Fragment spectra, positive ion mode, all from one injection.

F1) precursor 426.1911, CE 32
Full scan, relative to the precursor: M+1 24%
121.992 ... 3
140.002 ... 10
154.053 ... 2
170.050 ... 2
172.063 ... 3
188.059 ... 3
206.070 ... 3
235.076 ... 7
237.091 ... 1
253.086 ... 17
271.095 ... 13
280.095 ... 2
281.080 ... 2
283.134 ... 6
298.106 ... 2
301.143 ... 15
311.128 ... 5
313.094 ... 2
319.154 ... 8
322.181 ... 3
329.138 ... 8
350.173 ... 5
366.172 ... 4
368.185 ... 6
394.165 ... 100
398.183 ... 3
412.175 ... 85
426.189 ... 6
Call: Not annotated. Retention time: 552 s.

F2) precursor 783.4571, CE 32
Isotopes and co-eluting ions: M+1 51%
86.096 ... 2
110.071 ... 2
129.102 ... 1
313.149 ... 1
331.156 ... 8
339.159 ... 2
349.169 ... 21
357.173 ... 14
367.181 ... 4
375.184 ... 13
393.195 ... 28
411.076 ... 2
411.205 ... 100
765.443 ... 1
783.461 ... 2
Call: Unassigned. Retention time: 556 s.

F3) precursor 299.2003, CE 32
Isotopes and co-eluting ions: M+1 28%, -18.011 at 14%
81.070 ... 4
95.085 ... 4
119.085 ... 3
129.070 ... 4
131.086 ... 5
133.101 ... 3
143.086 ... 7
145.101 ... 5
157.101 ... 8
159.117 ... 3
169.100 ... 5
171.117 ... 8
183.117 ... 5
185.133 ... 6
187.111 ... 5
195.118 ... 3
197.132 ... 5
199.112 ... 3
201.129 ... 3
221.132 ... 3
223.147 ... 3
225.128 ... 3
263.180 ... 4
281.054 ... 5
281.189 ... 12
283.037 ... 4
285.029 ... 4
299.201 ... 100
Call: Ion formula C20H27O2+; adduct and structure open. (p = 1.00). Retention time: 553 s.
Ranked candidates for C20H30O4 [M+H-2H2O]+: Prostaglandin J2, CCCCCC(O)C=CC1C(=O)C=CC1CC=CCCCC(=O)O: 0.12; something else: 0.88
Annotated peaks: 81.070 C6H9+; 95.085 C7H11+; 119.085 C9H11+; 129.070 C10H9+; 131.086 C10H11+; 133.101 C10H13+; 143.086 C11H11+; 145.101 C11H13+; 157.101 C12H13+; 159.117 C12H15+; 169.100 C13H13+; 171.117 C13H15+; 183.117 C14H15+; 185.133 C14H17+; 197.132 C15H17+; 199.112 C14H15O+; 221.132 C17H17+ (loss of C3H10O2); 225.128 C16H17O+ (loss of C4H10O); 263.180 C20H23+ (loss of 2 H2O); 281.189 C20H25O+ (loss of H2O); 299.201 precursor

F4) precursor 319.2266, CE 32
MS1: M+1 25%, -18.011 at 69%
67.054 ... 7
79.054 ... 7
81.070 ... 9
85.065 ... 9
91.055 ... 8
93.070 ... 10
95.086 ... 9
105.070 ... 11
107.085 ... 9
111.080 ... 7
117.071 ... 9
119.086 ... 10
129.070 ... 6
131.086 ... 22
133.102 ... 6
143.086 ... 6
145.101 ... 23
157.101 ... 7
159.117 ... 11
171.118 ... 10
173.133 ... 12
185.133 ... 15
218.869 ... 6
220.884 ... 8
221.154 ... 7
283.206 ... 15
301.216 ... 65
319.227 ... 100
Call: Ion formula C20H31O3+; adduct and structure open. (p = 1.00). Retention time: 550 s.
Annotated peaks: 67.054 C5H7+; 79.054 C6H7+; 81.070 C6H9+; 85.065 C5H9O+; 91.055 C7H7+; 93.070 C7H9+; 95.086 C7H11+; 105.070 C8H9+; 107.085 C8H11+; 111.080 C7H11O+; 117.071 C9H9+; 119.086 C9H11+; 129.070 C10H9+; 131.086 C10H11+; 133.102 C10H13+; 143.086 C11H11+; 145.101 C11H13+; 157.101 C12H13+; 159.117 C12H15+; 171.118 C13H15+; 173.133 C13H17+; 185.133 C14H17+; 221.154 C14H21O2+ (loss of C6H10O); 283.206 C20H27O+ (loss of 2 H2O); 301.216 C20H29O2+ (loss of H2O); 319.227 precursor

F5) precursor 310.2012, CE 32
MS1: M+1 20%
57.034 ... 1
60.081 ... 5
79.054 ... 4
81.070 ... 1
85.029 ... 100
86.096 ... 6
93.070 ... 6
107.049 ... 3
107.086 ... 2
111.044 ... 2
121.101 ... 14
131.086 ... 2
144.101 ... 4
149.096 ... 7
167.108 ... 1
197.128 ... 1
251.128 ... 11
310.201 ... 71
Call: [M+H]+ of CAR 10:3, C17H27NO4 (rule-based lipid annotation). Retention time: 552 s.
Annotated peaks: 60.081 C3H10N+; 85.029 C4H5O2+; 86.096 C5H12N+; 93.070 C7H9+; 121.101 C9H13+; 149.096 C10H13O+; 251.128 C14H19O4+ (loss of C3H9N); 310.201 precursor

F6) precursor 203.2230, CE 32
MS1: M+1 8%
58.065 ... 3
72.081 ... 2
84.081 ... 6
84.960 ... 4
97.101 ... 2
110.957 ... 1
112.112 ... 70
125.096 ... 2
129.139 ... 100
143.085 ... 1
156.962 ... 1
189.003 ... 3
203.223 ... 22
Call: Neutral formula C10H26N4 ([M+H]+); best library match Spermine, SMILES NCCCNCCCCNCCCN. Retention time: 551 s.
Annotated peaks: 58.065 C3H8N+; 72.081 C4H10N+; 84.081 C5H10N+; 129.139 C7H17N2+ (*CCCCNCCCN); 203.223 precursor

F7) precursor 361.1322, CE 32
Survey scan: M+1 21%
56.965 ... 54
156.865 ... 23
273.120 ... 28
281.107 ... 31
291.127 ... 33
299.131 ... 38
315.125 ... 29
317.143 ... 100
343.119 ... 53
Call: Unassigned. Retention time: 553 s.

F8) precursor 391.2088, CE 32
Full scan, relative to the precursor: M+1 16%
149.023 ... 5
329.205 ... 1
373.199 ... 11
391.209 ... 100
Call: Ion formula C20H32NaO6+; adduct and structure open. (p = 0.96). Retention time: 551 s.
Annotated peaks: 149.023 C8H5O3+; 373.199 C20H30NaO5+ (loss of H2O); 391.209 precursor

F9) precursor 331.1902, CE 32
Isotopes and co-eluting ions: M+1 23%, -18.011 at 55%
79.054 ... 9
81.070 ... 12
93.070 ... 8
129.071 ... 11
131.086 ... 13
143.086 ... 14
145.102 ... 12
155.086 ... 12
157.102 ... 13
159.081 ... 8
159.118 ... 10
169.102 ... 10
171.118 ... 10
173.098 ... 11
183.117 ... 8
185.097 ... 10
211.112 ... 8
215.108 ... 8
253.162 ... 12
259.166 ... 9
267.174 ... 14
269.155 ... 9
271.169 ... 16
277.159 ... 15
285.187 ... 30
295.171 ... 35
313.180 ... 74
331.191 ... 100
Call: Ion formula C20H27O4+; adduct and structure open. (p = 0.99). Retention time: 557 s.
Annotated peaks: 79.054 C6H7+; 81.070 C6H9+; 93.070 C7H9+; 129.071 C10H9+; 131.086 C10H11+; 143.086 C11H11+; 145.102 C11H13+; 155.086 C12H11+; 157.102 C12H13+; 159.081 C11H11O+; 159.118 C12H15+; 169.102 C13H13+; 171.118 C13H15+; 183.117 C14H15+; 185.097 C13H13O+; 211.112 C15H15O+; 215.108 C14H15O2+; 267.174 C19H23O+ (loss of CH2O2 + H2O); 269.155 C18H21O2+ (loss of C2H6O2); 271.169 C18H23O2+ (loss of C2H4O2); 277.159 C20H21O+ (loss of 3 H2O); 313.180 C20H25O3+ (loss of H2O); 331.191 precursor

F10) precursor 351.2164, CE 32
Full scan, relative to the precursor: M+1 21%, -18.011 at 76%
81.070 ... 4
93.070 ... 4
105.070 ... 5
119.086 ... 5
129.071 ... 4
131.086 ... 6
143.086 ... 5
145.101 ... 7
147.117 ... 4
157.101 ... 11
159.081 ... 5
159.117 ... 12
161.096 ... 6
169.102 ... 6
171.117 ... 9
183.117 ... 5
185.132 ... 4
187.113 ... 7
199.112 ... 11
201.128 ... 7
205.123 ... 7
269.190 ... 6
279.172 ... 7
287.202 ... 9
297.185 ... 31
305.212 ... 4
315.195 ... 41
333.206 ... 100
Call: C20H31O5+; most likely C20H30O5 as [M+H]+. No structure assigned. (p = 0.73). Retention time: 557 s.
Annotated peaks: 81.070 C6H9+; 93.070 C7H9+; 105.070 C8H9+; 119.086 C9H11+; 131.086 C10H11+; 143.086 C11H11+; 145.101 C11H13+; 157.101 C12H13+; 159.081 C11H11O+; 159.117 C12H15+; 161.096 C11H13O+; 169.102 C13H13+; 171.117 C13H15+; 183.117 C14H15+; 187.113 C13H15O+; 201.128 C14H17O+; 205.123 C13H17O2+; 269.190 C19H25O+ (loss of CH6O4); 287.202 C19H27O2+ (loss of CH2O2 + H2O); 297.185 C20H25O2+ (loss of 3 H2O); 305.212 C19H29O3+ (loss of CH2O2); 315.195 C20H27O3+ (loss of 2 H2O); 333.206 C20H29O4+ (loss of H2O)

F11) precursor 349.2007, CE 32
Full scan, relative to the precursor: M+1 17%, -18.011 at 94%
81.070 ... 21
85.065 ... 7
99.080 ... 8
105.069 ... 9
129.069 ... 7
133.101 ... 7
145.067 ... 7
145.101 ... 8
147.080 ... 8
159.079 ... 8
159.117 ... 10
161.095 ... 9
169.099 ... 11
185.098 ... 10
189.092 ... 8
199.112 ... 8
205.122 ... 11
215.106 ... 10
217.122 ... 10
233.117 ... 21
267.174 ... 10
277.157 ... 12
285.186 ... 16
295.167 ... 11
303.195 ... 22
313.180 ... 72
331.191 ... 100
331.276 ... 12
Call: Ion formula C20H29O5+; adduct and structure open. (p = 0.97). Retention time: 549 s.
Annotated peaks: 81.070 C6H9+; 85.065 C5H9O+; 99.080 C6H11O+; 129.069 C10H9+; 133.101 C10H13+; 145.101 C11H13+; 147.080 C10H11O+; 159.117 C12H15+; 199.112 C14H15O+; 205.122 C13H17O2+; 215.106 C14H15O2+; 217.122 C14H17O2+; 233.117 C14H17O3+; 267.174 C19H23O+ (loss of CH6O4); 285.186 C19H25O2+ (loss of CH2O2 + H2O); 303.195 C19H27O3+ (loss of CH2O2); 313.180 C20H25O3+ (loss of 2 H2O); 331.191 C20H27O4+ (loss of H2O)

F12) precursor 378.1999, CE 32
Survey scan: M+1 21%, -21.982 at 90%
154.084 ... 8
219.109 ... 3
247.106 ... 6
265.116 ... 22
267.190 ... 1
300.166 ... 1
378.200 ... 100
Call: C17H29N3NaO5+; most likely C17H29N3O5 as [M+Na]+. No structure assigned. (p = 0.97). Retention time: 554 s.
Ranked candidates for C17H29N3O5 [M+Na]+: CC(C)CC(NC(=O)C(CC(C)C)NC(=O)C1CCC(=O)N1)C(=O)O (in silico): 0.05; CCC(C)C(NC(=O)C1CCC(=O)N1)C(=O)NC(CC(C)C)C(=O)O (in silico): 0.04; CCC(C)C(NC(=O)C(NC(=O)C1CCC(=O)N1)C(C)CC)C(=O)O (in silico): 0.03; CCC(C)C(NC(=O)C(CC(C)C)NC(=O)C1CCC(=O)N1)C(=O)O (in silico): 0.03; something else: 0.85
Annotated peaks: 154.084 C6H13NNaO2+; 247.106 C11H16N2NaO3+; 265.116 C11H18N2NaO4+; 378.200 precursor

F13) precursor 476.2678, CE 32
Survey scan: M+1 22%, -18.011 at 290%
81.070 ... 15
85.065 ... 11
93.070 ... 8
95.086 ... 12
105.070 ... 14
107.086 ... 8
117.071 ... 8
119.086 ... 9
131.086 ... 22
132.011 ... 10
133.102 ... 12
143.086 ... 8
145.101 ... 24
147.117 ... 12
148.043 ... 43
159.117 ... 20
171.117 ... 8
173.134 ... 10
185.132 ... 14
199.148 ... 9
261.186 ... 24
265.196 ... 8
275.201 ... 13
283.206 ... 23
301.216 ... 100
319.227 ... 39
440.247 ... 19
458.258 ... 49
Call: C23H42NO7S+; most likely C23H41NO7S as [M+H]+. No structure assigned. Class: Fatty Acyls. (p = 0.98). Retention time: 552 s.
Annotated peaks: 81.070 C6H9+; 85.065 C5H9O+; 93.070 C7H9+; 95.086 C7H11+; 105.070 C8H9+; 107.086 C8H11+; 117.071 C9H9+; 119.086 C9H11+; 131.086 C10H11+; 132.011 C4H6NO2S+; 133.102 C10H13+; 143.086 C11H11+; 145.101 C11H13+; 147.117 C11H15+; 148.043 C5H10NO2S+; 159.117 C12H15+; 171.117 C13H15+; 185.132 C14H17+; 199.148 C15H19+; 261.186 C17H25O2+; 265.196 C20H25+; 275.201 C18H27O2+; 283.206 C20H27O+; 301.216 C20H29O2+; 319.227 C20H31O3+; 440.247 C23H38NO5S+ (loss of 2 H2O); 458.258 C23H40NO6S+ (loss of H2O)

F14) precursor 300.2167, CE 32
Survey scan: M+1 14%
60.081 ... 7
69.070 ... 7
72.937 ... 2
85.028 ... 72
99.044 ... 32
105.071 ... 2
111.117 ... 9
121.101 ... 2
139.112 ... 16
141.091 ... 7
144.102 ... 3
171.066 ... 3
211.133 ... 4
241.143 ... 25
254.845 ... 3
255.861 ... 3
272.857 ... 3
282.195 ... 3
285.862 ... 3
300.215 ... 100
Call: CAR 9:1, C16H29NO4, [M+H]+; acylcarnitine by its class-specific fragments. The chain is known only by its carbons and double bonds. Retention time: 548 s.
Annotated peaks: 60.081 C3H10N+; 69.070 C5H9+; 85.028 C4H5O2+; 99.044 C5H7O2+; 111.117 C8H15+; 139.112 C9H15O+; 141.091 C8H13O2+; 144.102 C7H14NO2+; 171.066 C8H11O4+; 211.133 C12H19O3+ (loss of C4H11NO); 241.143 C13H21O4+ (loss of C3H9N); 300.215 precursor

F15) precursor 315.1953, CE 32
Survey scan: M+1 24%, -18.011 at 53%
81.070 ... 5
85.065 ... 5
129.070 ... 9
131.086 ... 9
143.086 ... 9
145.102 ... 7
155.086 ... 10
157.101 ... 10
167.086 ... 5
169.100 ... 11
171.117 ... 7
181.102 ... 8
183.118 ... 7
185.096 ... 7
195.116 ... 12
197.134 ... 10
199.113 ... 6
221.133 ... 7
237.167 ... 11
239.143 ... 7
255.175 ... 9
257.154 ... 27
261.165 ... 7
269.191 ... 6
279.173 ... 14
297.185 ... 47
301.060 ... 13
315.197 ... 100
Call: Ion formula C20H27O3+; adduct and structure open. (p = 1.00). Retention time: 548 s.
Annotated peaks: 81.070 C6H9+; 85.065 C5H9O+; 129.070 C10H9+; 131.086 C10H11+; 143.086 C11H11+; 145.102 C11H13+; 155.086 C12H11+; 157.101 C12H13+; 167.086 C13H11+; 171.117 C13H15+; 185.096 C13H13O+; 199.113 C14H15O+; 221.133 C17H17+ (loss of C3H10O3); 239.143 C17H19O+ (loss of C3H8O2); 255.175 C18H23O+ (loss of C2H4O2); 257.154 C17H21O2+ (loss of C3H6O); 261.165 C20H21+ (loss of 3 H2O); 269.191 C19H25O+ (loss of CH2O2); 297.185 C20H25O2+ (loss of H2O); 315.197 precursor

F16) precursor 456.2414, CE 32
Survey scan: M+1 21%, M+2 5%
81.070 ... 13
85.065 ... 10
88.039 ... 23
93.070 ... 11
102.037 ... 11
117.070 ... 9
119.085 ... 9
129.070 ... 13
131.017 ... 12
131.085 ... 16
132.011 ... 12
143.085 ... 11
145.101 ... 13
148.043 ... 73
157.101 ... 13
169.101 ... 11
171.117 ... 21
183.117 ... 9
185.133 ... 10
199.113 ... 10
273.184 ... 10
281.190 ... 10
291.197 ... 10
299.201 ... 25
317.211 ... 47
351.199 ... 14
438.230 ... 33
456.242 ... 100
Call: Ion formula C23H38NO6S+; adduct and structure open. (p = 0.99). Retention time: 548 s.
Annotated peaks: 81.070 C6H9+; 85.065 C5H9O+; 88.039 C3H6NO2+; 93.070 C7H9+; 102.037 C4H8NS+; 117.070 C9H9+; 119.085 C9H11+; 129.070 C10H9+; 131.017 C5H7O2S+; 131.085 C10H11+; 132.011 C4H6NO2S+; 143.085 C11H11+; 145.101 C11H13+; 148.043 C5H10NO2S+; 157.101 C12H13+; 169.101 C13H13+; 171.117 C13H15+; 183.117 C14H15+; 185.133 C14H17+; 199.113 C14H15O+; 273.184 C18H25O2+; 281.190 C20H25O+; 291.197 C18H27O3+; 299.201 C20H27O2+; 317.211 C20H29O3+; 351.199 C20H31O3S+; 438.230 C23H36NO5S+ (loss of H2O); 456.242 precursor

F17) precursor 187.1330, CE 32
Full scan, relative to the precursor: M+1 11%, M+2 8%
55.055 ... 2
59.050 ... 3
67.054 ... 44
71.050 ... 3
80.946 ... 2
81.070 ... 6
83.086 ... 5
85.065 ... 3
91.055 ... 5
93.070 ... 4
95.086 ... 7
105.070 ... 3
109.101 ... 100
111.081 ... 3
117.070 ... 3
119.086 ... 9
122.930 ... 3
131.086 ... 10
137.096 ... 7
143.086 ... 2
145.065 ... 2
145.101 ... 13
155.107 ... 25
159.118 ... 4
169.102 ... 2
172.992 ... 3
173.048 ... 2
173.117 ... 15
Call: C10H19O3+; most likely C10H18O3 as [M+H]+. No structure assigned. (p = 0.97). Retention time: 555 s.
Ranked candidates for C10H18O3 [M+H]+: Methyl 9-oxononanoate, COC(=O)CCCCCCCC=O: 0.31; something else: 0.69
Annotated peaks: 67.054 C5H7+; 81.070 C6H9+; 83.086 C6H11+; 91.055 C7H7+ (loss of C3H12O3); 95.086 C7H11+ (loss of C3H8O3); 109.101 C8H13+ (loss of C2H6O3); 119.086 C9H11+ (loss of CH8O3); 137.096 C9H13O+ (loss of CH6O2); 155.107 C9H15O2+ (loss of CH4O); 173.117 C9H17O3+ (loss of CH2)

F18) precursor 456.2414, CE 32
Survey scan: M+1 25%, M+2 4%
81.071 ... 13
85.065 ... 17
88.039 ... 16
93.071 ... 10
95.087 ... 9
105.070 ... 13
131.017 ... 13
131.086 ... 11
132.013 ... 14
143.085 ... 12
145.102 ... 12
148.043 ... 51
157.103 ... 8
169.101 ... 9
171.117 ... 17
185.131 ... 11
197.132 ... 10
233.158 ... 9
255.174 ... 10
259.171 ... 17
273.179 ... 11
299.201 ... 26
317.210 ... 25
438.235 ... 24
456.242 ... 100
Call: Ion formula C23H38NO6S+; adduct and structure open. (p = 0.99). Retention time: 557 s.
Annotated peaks: 81.071 C6H9+; 85.065 C5H9O+; 88.039 C3H6NO2+; 95.087 C7H11+; 105.070 C8H9+; 131.017 C5H7O2S+; 131.086 C10H11+; 143.085 C11H11+; 145.102 C11H13+; 148.043 C5H10NO2S+; 169.101 C13H13+; 171.117 C13H15+; 197.132 C15H17+; 233.158 C12H25O2S+; 255.174 C18H23O+; 299.201 C20H27O2+; 456.242 precursor

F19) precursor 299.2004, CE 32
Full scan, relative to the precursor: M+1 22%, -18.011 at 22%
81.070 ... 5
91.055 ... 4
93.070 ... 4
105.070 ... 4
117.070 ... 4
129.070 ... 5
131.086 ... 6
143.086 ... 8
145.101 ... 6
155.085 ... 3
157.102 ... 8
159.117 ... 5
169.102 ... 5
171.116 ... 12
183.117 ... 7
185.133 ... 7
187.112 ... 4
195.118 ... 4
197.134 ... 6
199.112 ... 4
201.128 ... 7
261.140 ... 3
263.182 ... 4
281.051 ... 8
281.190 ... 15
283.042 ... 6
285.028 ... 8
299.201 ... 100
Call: Ion formula C20H27O2+; adduct and structure open. (p = 1.00). Retention time: 548 s.
Ranked candidates for C20H30O4 [M+H-2H2O]+: Prostaglandin J2, CCCCCC(O)C=CC1C(=O)C=CC1CC=CCCCC(=O)O: 0.12; something else: 0.88
Annotated peaks: 81.070 C6H9+; 91.055 C7H7+; 93.070 C7H9+; 105.070 C8H9+; 117.070 C9H9+; 129.070 C10H9+; 131.086 C10H11+; 143.086 C11H11+; 145.101 C11H13+; 155.085 C12H11+; 157.102 C12H13+; 159.117 C12H15+; 169.102 C13H13+; 171.116 C13H15+; 183.117 C14H15+; 185.133 C14H17+; 187.112 C13H15O+; 197.134 C15H17+; 199.112 C14H15O+; 201.128 C14H17O+ (loss of C6H10O); 281.190 C20H25O+ (loss of H2O); 299.201 precursor

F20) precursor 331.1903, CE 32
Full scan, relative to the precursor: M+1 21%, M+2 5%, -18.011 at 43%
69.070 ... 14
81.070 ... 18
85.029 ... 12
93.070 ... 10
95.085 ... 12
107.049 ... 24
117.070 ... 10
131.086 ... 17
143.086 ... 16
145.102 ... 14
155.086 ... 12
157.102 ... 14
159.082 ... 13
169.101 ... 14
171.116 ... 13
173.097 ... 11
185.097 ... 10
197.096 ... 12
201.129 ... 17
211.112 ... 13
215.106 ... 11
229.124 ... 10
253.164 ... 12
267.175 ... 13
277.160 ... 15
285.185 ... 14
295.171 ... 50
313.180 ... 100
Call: Ion formula C20H27O4+; adduct and structure open. (p = 1.00). Retention time: 553 s.
Annotated peaks: 69.070 C5H9+; 81.070 C6H9+; 85.029 C4H5O2+; 93.070 C7H9+; 95.085 C7H11+; 107.049 C7H7O+; 117.070 C9H9+; 131.086 C10H11+; 143.086 C11H11+; 145.102 C11H13+; 155.086 C12H11+; 157.102 C12H13+; 169.101 C13H13+; 171.116 C13H15+; 173.097 C12H13O+; 185.097 C13H13O+; 197.096 C14H13O+; 211.112 C15H15O+; 267.175 C19H23O+ (loss of CH2O2 + H2O); 285.185 C19H25O2+ (loss of CH2O2); 313.180 C20H25O3+ (loss of H2O)

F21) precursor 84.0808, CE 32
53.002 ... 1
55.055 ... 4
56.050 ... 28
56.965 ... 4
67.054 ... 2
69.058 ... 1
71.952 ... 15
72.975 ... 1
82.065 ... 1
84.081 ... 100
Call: Ion formula C5H10N+; adduct and structure open. (p = 1.00). Retention time: 548 s.
Ranked candidates: Prolinol, OCC1CCCN1 as [M+H-H2O]+: 0.19; piperidin-3-ol, OC1CCCNC1 as [M+H-H2O]+: 0.10; Tetrahydropyridine, C1=CNCCC1 as [M+H]+: 0.05; something else: 0.66
Annotated peaks: 55.055 C4H7+ (loss of CH3N); 56.050 C3H6N+ (loss of C2H4); 67.054 C5H7+ (loss of NH3); 84.081 precursor

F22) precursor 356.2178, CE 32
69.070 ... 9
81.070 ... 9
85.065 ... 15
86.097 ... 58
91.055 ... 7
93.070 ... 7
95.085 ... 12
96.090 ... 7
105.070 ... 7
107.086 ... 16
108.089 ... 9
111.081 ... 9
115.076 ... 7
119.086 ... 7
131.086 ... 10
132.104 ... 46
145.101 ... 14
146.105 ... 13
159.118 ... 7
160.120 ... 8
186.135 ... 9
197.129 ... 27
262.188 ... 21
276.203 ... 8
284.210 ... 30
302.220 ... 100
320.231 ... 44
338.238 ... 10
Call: C17H30N3O5+; most likely C17H29N3O5 as [M+H]+. No structure assigned. Another ion of the same compound would help confirm this. (p = 0.91). Retention time: 554 s.
Annotated peaks: 69.070 C5H9+; 81.070 C6H9+; 85.065 C5H9O+; 86.097 C5H12N+; 91.055 C7H7+; 93.070 C7H9+; 95.085 C7H11+; 105.070 C8H9+; 107.086 C8H11+; 111.081 C7H11O+; 115.076 C6H11O2+; 119.086 C9H11+; 131.086 C10H11+; 145.101 C11H13+; 159.118 C12H15+; 197.129 C10H17N2O2+

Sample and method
Source: Homo sapiens
Acquired on: Thermo Q Exactive HF-X Orbitrap
Clinical group: low semen quality
Material: seminal plasma
Birth outcome: Live birth
This injection: chromatography: Reversed phase; Acquity UPLC HSS T3 C18 (100 x 2.1mm, 1.8um); seminal quality: LSQ
Data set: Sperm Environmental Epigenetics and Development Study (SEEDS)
